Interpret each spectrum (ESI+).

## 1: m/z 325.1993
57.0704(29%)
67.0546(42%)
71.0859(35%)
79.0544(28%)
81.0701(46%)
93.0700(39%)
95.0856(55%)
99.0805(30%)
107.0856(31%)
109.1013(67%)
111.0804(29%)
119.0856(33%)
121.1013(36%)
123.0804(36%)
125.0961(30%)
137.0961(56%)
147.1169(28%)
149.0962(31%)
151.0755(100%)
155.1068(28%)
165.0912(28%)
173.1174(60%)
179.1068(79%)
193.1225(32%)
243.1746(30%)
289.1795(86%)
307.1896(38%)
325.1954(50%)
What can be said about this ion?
The ion is C18H29O5+. Confidence 0.93. tR 214 s.
Assigned peaks: 57.0704: C4H9+ | 67.0546: C5H7+ | 71.0859: C5H11+ | 79.0544: C6H7+ | 81.0701: C6H9+ | 93.0700: C7H9+ | 95.0856: C7H11+ | 99.0805: C6H11O+ | 107.0856: C8H11+ | 109.1013: C8H13+ | 111.0804: C7H11O+ | 119.0856: C9H11+ | 121.1013: C9H13+ | 123.0804: C8H11O+ | 125.0961: C8H13O+ | 137.0961: C9H13O+ | 147.1169: C11H15+ | 149.0962: C10H13O+ | 151.0755: C9H11O2+ | 155.1068: C9H15O2+ | 165.0912: C10H13O2+ | 173.1174: C9H17O3+ | 179.1068: C11H15O2+ | 193.1225: C12H17O2+ | 243.1746: C17H23O+ | 289.1795: C18H25O3+ | 307.1896: C18H27O4+

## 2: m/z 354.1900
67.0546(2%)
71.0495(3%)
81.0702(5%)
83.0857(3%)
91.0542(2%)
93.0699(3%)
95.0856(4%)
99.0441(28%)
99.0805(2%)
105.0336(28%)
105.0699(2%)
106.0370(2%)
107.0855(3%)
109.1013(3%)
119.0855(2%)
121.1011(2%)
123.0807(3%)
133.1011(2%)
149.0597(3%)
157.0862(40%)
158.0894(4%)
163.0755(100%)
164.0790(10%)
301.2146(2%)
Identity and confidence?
C18H28NO6+; most likely C18H24O6 as [M+NH4]+. No structure assigned. Class: Benzene and substituted derivatives. Confidence 0.97. tR 215 s.
Assigned peaks: 81.0702: C6H9+ | 99.0441: C5H7O2+ | 105.0336: C7H5O+ | 157.0862: C8H13O3+ | 163.0755: C10H11O2+

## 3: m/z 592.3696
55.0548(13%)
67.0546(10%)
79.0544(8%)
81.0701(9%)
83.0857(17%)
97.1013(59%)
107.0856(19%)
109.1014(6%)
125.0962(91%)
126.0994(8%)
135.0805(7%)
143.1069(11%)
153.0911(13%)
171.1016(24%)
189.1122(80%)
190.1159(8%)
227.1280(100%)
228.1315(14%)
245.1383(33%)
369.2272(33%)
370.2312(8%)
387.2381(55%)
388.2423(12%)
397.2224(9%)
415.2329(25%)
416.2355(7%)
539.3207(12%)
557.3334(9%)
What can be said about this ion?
C29H54NO11+; most likely C29H50O11 as [M+NH4]+. No structure assigned. Confidence 1.00. tR 216 s.
Assigned peaks: 55.0548: C4H7+ | 67.0546: C5H7+ | 79.0544: C6H7+ | 81.0701: C6H9+ | 83.0857: C6H11+ | 97.1013: C7H13+ | 107.0856: C8H11+ | 109.1014: C8H13+ | 125.0962: C8H13O+ | 135.0805: C9H11O+ | 143.1069: C8H15O2+ | 153.0911: C9H13O2+ | 171.1016: C9H15O3+ | 189.1122: C9H17O4+ | 227.1280: C12H19O4+ | 245.1383: C12H21O5+ | 369.2272: C20H33O6+ | 387.2381: C20H35O7+ | 415.2329: C21H35O8+ | 539.3207: C29H47O9+ | 557.3334: C29H49O10+

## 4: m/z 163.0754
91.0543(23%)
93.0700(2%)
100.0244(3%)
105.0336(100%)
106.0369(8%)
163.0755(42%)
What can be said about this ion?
The ion is C10H11O2+. Confidence 1.00. tR 217 s.
Assigned peaks: 91.0543: C7H7+ | 105.0336: C7H5O+ | 163.0755: precursor
Chance of each structure for C10H10O2 [M+H]+: Benzoylacetone, CC(=O)CC(=O)c1ccccc1 0.48 | Allyl benzoate, C=CCOC(=O)c1ccccc1 0.10 | other 0.42

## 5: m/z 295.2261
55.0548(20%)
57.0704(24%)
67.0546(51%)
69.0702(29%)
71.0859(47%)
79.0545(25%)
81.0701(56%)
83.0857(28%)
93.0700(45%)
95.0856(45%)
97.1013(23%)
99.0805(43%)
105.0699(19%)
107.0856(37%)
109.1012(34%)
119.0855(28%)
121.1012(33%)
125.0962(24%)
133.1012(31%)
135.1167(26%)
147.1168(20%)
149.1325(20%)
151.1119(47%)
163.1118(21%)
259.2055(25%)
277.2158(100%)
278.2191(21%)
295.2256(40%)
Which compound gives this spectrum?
The ion is C18H31O3+. Confidence 1.00. tR 218 s.
Assigned peaks: 55.0548: C4H7+ | 57.0704: C4H9+ | 67.0546: C5H7+ | 69.0702: C5H9+ | 71.0859: C5H11+ | 79.0545: C6H7+ | 81.0701: C6H9+ | 83.0857: C6H11+ | 93.0700: C7H9+ | 95.0856: C7H11+ | 97.1013: C7H13+ | 99.0805: C6H11O+ | 105.0699: C8H9+ | 107.0856: C8H11+ | 109.1012: C8H13+ | 119.0855: C9H11+ | 121.1012: C9H13+ | 125.0962: C8H13O+ | 133.1012: C10H13+ | 135.1167: C10H15+ | 147.1168: C11H15+ | 149.1325: C11H17+ | 151.1119: C10H15O+ | 163.1118: C11H15O+ | 259.2055: C18H27O+ | 277.2158: C18H29O2+ | 295.2256: precursor

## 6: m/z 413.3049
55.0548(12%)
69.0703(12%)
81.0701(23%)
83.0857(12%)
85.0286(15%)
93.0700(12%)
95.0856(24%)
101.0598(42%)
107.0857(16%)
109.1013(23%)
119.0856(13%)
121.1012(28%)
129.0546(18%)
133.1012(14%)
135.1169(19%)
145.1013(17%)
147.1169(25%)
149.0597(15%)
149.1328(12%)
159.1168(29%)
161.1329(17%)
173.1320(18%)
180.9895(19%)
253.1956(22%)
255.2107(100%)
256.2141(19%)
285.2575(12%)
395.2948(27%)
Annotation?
The ion is C27H41O3+. Class: Steroids and steroid derivatives. Confidence 1.00. tR 218 s.
Assigned peaks: 55.0548: C4H7+ | 69.0703: C5H9+ | 81.0701: C6H9+ | 83.0857: C6H11+ | 85.0286: C4H5O2+ | 93.0700: C7H9+ | 95.0856: C7H11+ | 101.0598: C5H9O2+ | 107.0857: C8H11+ | 109.1013: C8H13+ | 119.0856: C9H11+ | 121.1012: C9H13+ | 129.0546: C6H9O3+ | 133.1012: C10H13+ | 135.1169: C10H15+ | 145.1013: C11H13+ | 147.1169: C11H15+ | 149.0597: C9H9O2+ | 149.1328: C11H17+ | 159.1168: C12H15+ | 161.1329: C12H17+ | 173.1320: C13H17+ | 253.1956: C19H25+ | 255.2107: C19H27+ | 285.2575: C21H33+ | 395.2948: C27H39O2+

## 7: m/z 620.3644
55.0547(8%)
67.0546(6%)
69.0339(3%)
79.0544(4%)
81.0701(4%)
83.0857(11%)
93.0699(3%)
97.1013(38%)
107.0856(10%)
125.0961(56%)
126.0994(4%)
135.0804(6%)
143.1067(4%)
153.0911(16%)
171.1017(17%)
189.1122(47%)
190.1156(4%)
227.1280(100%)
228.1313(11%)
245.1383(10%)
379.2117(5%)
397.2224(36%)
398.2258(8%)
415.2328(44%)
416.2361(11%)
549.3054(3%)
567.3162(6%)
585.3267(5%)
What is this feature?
Best ion formula, uncertain: C30H54NO12+. tR 219 s.
Assigned peaks: 55.0547: C4H7+ | 67.0546: C5H7+ | 83.0857: C6H11+ | 97.1013: C7H13+ | 107.0856: C8H11+ | 125.0961: C8H13O+ | 135.0804: C9H11O+ | 143.1067: C8H15O2+ | 153.0911: C9H13O2+ | 171.1017: C9H15O3+ | 189.1122: C9H17O4+ | 227.1280: C12H19O4+ | 245.1383: C12H21O5+ | 397.2224: C21H33O7+ | 415.2328: C21H35O8+ | 567.3162: C30H47O10+ | 585.3267: C30H49O11+

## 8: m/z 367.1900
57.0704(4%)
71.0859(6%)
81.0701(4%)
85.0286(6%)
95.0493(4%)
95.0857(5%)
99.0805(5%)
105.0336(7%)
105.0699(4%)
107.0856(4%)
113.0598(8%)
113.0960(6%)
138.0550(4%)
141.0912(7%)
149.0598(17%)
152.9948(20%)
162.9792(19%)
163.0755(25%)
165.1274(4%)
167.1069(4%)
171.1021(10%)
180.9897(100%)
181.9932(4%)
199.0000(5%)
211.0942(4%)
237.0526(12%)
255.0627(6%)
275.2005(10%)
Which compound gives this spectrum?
C16H32O7P+; most likely C16H31O7P as [M+H]+. No structure assigned. Confidence 0.92. tR 221 s.
Assigned peaks: 71.0859: C5H11+ | 81.0701: C6H9+ | 85.0286: C4H5O2+ | 95.0857: C7H11+ | 99.0805: C6H11O+ | 105.0336: C7H5O+ | 113.0598: C6H9O2+ | 113.0960: C7H13O+ | 141.0912: C8H13O2+ | 149.0598: C9H9O2+ | 152.9948: C3H6O5P+ | 162.9792: C4H4O5P+ | 163.0755: C10H11O2+ | 165.1274: C11H17O+ | 171.1021: C9H15O3+ | 180.9897: C4H6O6P+ | 199.0000: C4H8O7P+ | 237.0526: C8H14O6P+ | 255.0627: C8H16O7P+

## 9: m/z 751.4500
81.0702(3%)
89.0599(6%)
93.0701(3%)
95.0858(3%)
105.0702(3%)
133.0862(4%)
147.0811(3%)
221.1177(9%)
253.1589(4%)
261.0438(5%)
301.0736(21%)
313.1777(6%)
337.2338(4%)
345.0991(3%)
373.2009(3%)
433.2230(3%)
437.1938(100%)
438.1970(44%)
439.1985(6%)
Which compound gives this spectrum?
No confident match or formula. tR 222 s.

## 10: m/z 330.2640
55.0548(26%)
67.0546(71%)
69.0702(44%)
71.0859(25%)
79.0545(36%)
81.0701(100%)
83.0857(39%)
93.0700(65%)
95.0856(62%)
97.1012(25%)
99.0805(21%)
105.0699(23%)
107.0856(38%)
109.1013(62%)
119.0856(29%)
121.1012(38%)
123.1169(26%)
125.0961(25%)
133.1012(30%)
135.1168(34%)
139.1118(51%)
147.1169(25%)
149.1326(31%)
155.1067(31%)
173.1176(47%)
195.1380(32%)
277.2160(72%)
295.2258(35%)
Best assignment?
C18H36NO4+; most likely C18H32O4 as [M+NH4]+. No structure assigned. Confidence 0.99. tR 223 s.
Assigned peaks: 55.0548: C4H7+ | 67.0546: C5H7+ | 69.0702: C5H9+ | 71.0859: C5H11+ | 79.0545: C6H7+ | 81.0701: C6H9+ | 83.0857: C6H11+ | 93.0700: C7H9+ | 95.0856: C7H11+ | 97.1012: C7H13+ | 99.0805: C6H11O+ | 105.0699: C8H9+ | 107.0856: C8H11+ | 109.1013: C8H13+ | 119.0856: C9H11+ | 121.1012: C9H13+ | 123.1169: C9H15+ | 125.0961: C8H13O+ | 133.1012: C10H13+ | 135.1168: C10H15+ | 139.1118: C9H15O+ | 147.1169: C11H15+ | 149.1326: C11H17+ | 155.1067: C9H15O2+ | 173.1176: C9H17O3+ | 277.2160: C18H29O2+ | 295.2258: C18H31O3+

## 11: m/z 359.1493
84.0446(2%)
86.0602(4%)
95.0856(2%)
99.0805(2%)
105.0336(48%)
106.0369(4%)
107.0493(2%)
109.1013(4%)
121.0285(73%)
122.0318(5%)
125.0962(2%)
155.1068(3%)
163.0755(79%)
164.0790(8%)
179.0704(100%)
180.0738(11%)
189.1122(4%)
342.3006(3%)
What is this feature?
C20H23O6+; most likely C20H22O6 as [M+H]+. No structure assigned. Class: Benzene and substituted derivatives. Confidence 0.99. tR 224 s.
Assigned peaks: 105.0336: C7H5O+ | 121.0285: C7H5O2+ | 163.0755: C10H11O2+ | 179.0704: C10H11O3+

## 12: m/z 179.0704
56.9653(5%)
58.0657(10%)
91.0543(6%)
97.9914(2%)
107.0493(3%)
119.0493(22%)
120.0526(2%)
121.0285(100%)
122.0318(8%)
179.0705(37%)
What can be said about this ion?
The ion is C10H11O3+. Confidence 1.00. tR 224 s.
Assigned peaks: 91.0543: C7H7+ | 119.0493: C8H7O+ | 121.0285: C7H5O2+ | 179.0705: precursor

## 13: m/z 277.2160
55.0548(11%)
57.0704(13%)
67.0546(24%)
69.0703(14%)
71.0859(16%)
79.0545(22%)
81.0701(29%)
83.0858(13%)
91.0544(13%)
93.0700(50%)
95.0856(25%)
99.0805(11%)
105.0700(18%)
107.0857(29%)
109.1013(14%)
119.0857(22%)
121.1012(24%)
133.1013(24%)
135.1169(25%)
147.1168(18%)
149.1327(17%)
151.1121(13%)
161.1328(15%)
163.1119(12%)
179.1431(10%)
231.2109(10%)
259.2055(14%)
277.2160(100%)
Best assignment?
The ion is C18H29O2+. Confidence 1.00. tR 225 s.
Assigned peaks: 55.0548: C4H7+ | 57.0704: C4H9+ | 67.0546: C5H7+ | 69.0703: C5H9+ | 71.0859: C5H11+ | 79.0545: C6H7+ | 81.0701: C6H9+ | 83.0858: C6H11+ | 91.0544: C7H7+ | 93.0700: C7H9+ | 95.0856: C7H11+ | 99.0805: C6H11O+ | 105.0700: C8H9+ | 107.0857: C8H11+ | 109.1013: C8H13+ | 119.0857: C9H11+ | 121.1012: C9H13+ | 133.1013: C10H13+ | 135.1169: C10H15+ | 147.1168: C11H15+ | 149.1327: C11H17+ | 151.1121: C10H15O+ | 161.1328: C12H17+ | 163.1119: C11H15O+ | 179.1431: C12H19O+ | 231.2109: C17H27+ | 259.2055: C18H27O+ | 277.2160: precursor

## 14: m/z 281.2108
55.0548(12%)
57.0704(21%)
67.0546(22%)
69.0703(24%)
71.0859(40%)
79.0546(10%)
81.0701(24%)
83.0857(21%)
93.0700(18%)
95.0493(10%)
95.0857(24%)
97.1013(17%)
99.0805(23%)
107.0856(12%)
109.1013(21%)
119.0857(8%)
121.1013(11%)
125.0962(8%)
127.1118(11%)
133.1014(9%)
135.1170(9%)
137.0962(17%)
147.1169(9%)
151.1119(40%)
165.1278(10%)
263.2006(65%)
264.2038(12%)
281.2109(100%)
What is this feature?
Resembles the [M+H]+ spectrum of FA 18:3;O (m/z 295.2268); the precursor differs by -CH2. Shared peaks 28, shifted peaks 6. That gives C17H28O3 ([M+H]+). Probably one CH2 fewer (demethylated form or lower homolog); the site is not known. The scaffold is a hypothesis. tR 226 s.
Assigned peaks: 55.0548: C4H7+ | 57.0704: C4H9+ | 67.0546: C5H7+ | 69.0703: C5H9+ | 71.0859: C5H11+ | 79.0546: C6H7+ | 81.0701: C6H9+ | 83.0857: C6H11+ | 93.0700: C7H9+ | 95.0493: C6H7O+ | 95.0857: C7H11+ | 97.1013: C7H13+ | 99.0805: C6H11O+ | 107.0856: C8H11+ | 109.1013: C8H13+ | 119.0857: C9H11+ | 121.1013: C9H13+ | 125.0962: C8H13O+ | 133.1014: C10H13+ | 135.1170: C10H15+ | 137.0962: C9H13O+ | 147.1169: C11H15+ | 151.1119: C10H15O+ | 165.1278: C11H17O+ | 263.2006: C17H27O2+ | 281.2109: precursor

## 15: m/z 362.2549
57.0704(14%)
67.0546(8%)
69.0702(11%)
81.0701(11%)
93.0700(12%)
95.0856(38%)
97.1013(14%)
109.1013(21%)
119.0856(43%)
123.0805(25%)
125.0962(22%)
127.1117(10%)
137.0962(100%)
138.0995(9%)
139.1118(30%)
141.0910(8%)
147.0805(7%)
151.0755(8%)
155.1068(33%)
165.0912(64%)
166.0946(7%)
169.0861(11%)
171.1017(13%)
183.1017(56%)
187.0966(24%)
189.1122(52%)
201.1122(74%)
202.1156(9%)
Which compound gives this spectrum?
C18H36NO6+; most likely C18H32O6 as [M+NH4]+. No structure assigned. Class: Fatty Acyls. Confidence 0.99. tR 226 s.
Assigned peaks: 57.0704: C4H9+ | 67.0546: C5H7+ | 69.0702: C5H9+ | 81.0701: C6H9+ | 93.0700: C7H9+ | 95.0856: C7H11+ | 97.1013: C7H13+ | 109.1013: C8H13+ | 119.0856: C9H11+ | 123.0805: C8H11O+ | 125.0962: C8H13O+ | 127.1117: C8H15O+ | 137.0962: C9H13O+ | 139.1118: C9H15O+ | 141.0910: C8H13O2+ | 147.0805: C10H11O+ | 151.0755: C9H11O2+ | 155.1068: C9H15O2+ | 165.0912: C10H13O2+ | 169.0861: C9H13O3+ | 171.1017: C9H15O3+ | 183.1017: C10H15O3+ | 187.0966: C9H15O4+ | 189.1122: C9H17O4+ | 201.1122: C10H17O4+

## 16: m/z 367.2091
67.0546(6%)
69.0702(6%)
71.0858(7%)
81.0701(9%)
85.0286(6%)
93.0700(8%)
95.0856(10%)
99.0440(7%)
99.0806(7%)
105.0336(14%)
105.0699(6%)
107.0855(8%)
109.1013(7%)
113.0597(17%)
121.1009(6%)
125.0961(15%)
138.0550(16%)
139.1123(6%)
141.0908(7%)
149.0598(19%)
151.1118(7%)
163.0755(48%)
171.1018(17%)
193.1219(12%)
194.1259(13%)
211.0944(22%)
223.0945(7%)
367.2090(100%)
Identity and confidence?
C18H32NaO6+; most likely C18H32O6 as [M+Na]+. No structure assigned. Confidence 0.92. tR 227 s.
Assigned peaks: 67.0546: C5H7+ | 69.0702: C5H9+ | 71.0858: C5H11+ | 81.0701: C6H9+ | 85.0286: C4H5O2+ | 93.0700: C7H9+ | 95.0856: C7H11+ | 99.0440: C5H7O2+ | 99.0806: C6H11O+ | 105.0336: C7H5O+ | 105.0699: C8H9+ | 107.0855: C8H11+ | 109.1013: C8H13+ | 113.0597: C6H9O2+ | 121.1009: C9H13+ | 125.0961: C8H13O+ | 139.1123: C9H15O+ | 141.0908: C8H13O2+ | 149.0598: C9H9O2+ | 151.1118: C10H15O+ | 163.0755: C10H11O2+ | 171.1018: C9H15O3+ | 193.1219: C12H17O2+ | 211.0944: C9H16NaO4+ | 223.0945: C10H16NaO4+ | 367.2090: precursor

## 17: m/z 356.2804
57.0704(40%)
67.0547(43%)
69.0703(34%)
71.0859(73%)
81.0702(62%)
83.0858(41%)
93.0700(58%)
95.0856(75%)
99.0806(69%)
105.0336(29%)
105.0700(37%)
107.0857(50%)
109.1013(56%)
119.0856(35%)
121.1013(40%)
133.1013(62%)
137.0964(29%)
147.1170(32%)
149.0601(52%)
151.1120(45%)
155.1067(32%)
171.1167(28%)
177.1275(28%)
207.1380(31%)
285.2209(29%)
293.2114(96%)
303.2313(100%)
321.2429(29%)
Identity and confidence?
C20H38NO4+; most likely C20H34O4 as [M+NH4]+. No structure assigned. Confidence 0.98. tR 227 s.
Assigned peaks: 57.0704: C4H9+ | 67.0547: C5H7+ | 69.0703: C5H9+ | 71.0859: C5H11+ | 81.0702: C6H9+ | 83.0858: C6H11+ | 93.0700: C7H9+ | 95.0856: C7H11+ | 99.0806: C6H11O+ | 105.0336: C7H5O+ | 105.0700: C8H9+ | 107.0857: C8H11+ | 109.1013: C8H13+ | 119.0856: C9H11+ | 121.1013: C9H13+ | 133.1013: C10H13+ | 137.0964: C9H13O+ | 147.1170: C11H15+ | 149.0601: C9H9O2+ | 151.1120: C10H15O+ | 155.1067: C9H15O2+ | 171.1167: C13H15+ | 177.1275: C12H17O+ | 285.2209: C20H29O+ | 293.2114: C18H29O3+ | 303.2313: C20H31O2+ | 321.2429: C20H33O3+
Chance of each structure for C20H34O4 [M+NH4]+: CCCCCC(=O)CC=C1CCC(O)C1CCCCCCC(=O)O 0.08 | 8-[5-[(E)-3-oxooct-1-enyl]oxolan-2-yl]octanoic acid, CCCCCC(=O)C=CC1CCC(CCCCCCCC(=O)O)O1 0.04 | other 0.88

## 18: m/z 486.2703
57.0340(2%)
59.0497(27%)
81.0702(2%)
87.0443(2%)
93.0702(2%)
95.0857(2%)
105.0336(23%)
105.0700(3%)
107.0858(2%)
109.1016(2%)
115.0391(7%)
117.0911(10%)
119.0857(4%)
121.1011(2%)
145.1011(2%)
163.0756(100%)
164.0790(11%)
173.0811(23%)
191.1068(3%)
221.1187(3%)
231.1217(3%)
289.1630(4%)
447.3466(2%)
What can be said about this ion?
C24H40NO9+; most likely C24H36O9 as [M+NH4]+. No structure assigned. Confidence 0.94. tR 229 s.
Assigned peaks: 59.0497: C3H7O+ | 105.0336: C7H5O+ | 115.0391: C5H7O3+ | 117.0911: C6H13O2+ | 163.0756: C10H11O2+ | 173.0811: C8H13O4+

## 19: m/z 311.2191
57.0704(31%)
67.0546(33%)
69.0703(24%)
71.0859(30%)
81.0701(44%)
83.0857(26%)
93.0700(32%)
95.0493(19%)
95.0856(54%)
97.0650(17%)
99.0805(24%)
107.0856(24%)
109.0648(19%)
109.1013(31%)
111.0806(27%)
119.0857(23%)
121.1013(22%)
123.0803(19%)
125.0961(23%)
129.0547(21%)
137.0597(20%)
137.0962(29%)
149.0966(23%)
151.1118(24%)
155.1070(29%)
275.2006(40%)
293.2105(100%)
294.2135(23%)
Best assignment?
The ion is C18H31O4+. Confidence 1.00. tR 231 s.
Assigned peaks: 57.0704: C4H9+ | 67.0546: C5H7+ | 69.0703: C5H9+ | 71.0859: C5H11+ | 81.0701: C6H9+ | 83.0857: C6H11+ | 93.0700: C7H9+ | 95.0493: C6H7O+ | 95.0856: C7H11+ | 97.0650: C6H9O+ | 99.0805: C6H11O+ | 107.0856: C8H11+ | 109.0648: C7H9O+ | 109.1013: C8H13+ | 111.0806: C7H11O+ | 119.0857: C9H11+ | 121.1013: C9H13+ | 123.0803: C8H11O+ | 125.0961: C8H13O+ | 129.0547: C6H9O3+ | 137.0597: C8H9O2+ | 137.0962: C9H13O+ | 149.0966: C10H13O+ | 151.1118: C10H15O+ | 155.1070: C9H15O2+ | 275.2006: C18H27O2+ | 293.2105: C18H29O3+

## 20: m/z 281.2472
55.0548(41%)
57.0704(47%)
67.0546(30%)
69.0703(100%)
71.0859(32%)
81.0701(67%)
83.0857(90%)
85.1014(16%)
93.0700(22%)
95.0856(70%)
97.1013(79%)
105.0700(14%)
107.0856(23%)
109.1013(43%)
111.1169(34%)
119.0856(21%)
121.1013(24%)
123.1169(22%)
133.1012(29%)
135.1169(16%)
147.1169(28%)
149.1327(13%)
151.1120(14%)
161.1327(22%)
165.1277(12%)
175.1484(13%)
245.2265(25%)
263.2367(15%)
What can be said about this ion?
The ion is C18H33O2+. Class: Fatty Acyls. Confidence 1.00. tR 232 s.
Assigned peaks: 55.0548: C4H7+ | 57.0704: C4H9+ | 67.0546: C5H7+ | 69.0703: C5H9+ | 71.0859: C5H11+ | 81.0701: C6H9+ | 83.0857: C6H11+ | 85.1014: C6H13+ | 93.0700: C7H9+ | 95.0856: C7H11+ | 97.1013: C7H13+ | 105.0700: C8H9+ | 107.0856: C8H11+ | 109.1013: C8H13+ | 111.1169: C8H15+ | 119.0856: C9H11+ | 121.1013: C9H13+ | 123.1169: C9H15+ | 133.1012: C10H13+ | 135.1169: C10H15+ | 147.1169: C11H15+ | 149.1327: C11H17+ | 151.1120: C10H15O+ | 165.1277: C11H17O+ | 245.2265: C18H29+ | 263.2367: C18H31O+

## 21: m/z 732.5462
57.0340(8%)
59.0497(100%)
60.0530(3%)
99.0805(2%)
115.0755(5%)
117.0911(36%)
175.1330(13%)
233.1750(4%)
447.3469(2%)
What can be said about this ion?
PPG (12), CC(O)COC(C)COC(C)COC(C)COC(C)COC(C)COC(C)COC(C)COC(C)COC(C)COC(C)COC(C)CO; C36H74O13, [M+NH4]+. No standard was run. Class: Organooxygen compounds. Confidence 0.95. tR 234 s.
Assigned peaks: 57.0340: C3H5O+ | 59.0497: C3H7O+ | 115.0755: C6H11O2+ | 117.0911: C6H13O2+ | 175.1330: C9H19O3+ | 233.1750: C12H25O4+
Chance of each structure for C36H74O13 [M+NH4]+: PPG (12), CC(O)COC(C)COC(C)COC(C)COC(C)COC(C)COC(C)COC(C)COC(C)COC(C)COC(C)COC(C)CO 0.95 | other 0.05

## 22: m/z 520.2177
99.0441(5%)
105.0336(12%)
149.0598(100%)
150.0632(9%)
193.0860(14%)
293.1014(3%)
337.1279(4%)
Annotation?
C26H34NO10+; most likely C26H30O10 as [M+NH4]+. No structure assigned. Class: Benzene and substituted derivatives. Confidence 0.97. tR 236 s.
Assigned peaks: 99.0441: C5H7O2+ | 105.0336: C7H5O+ | 149.0598: C9H9O2+ | 193.0860: C11H13O3+ | 337.1279: C17H21O7+
Chance of each structure for C26H30O10 [M+NH4]+: O=C(CCC(=O)OCCOCCOC(=O)c1ccccc1)OCCOCCOC(=O)c1ccccc1 (in silico) 0.23 | other 0.77

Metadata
Organism: Homo sapiens
Mass spectrometer: Q Exactive
Extract: ethanol-water (9:1)
Time: day 4
Material: feces
Method: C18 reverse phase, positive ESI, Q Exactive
Keywords: SEED, untargeted metabolomics, fecal
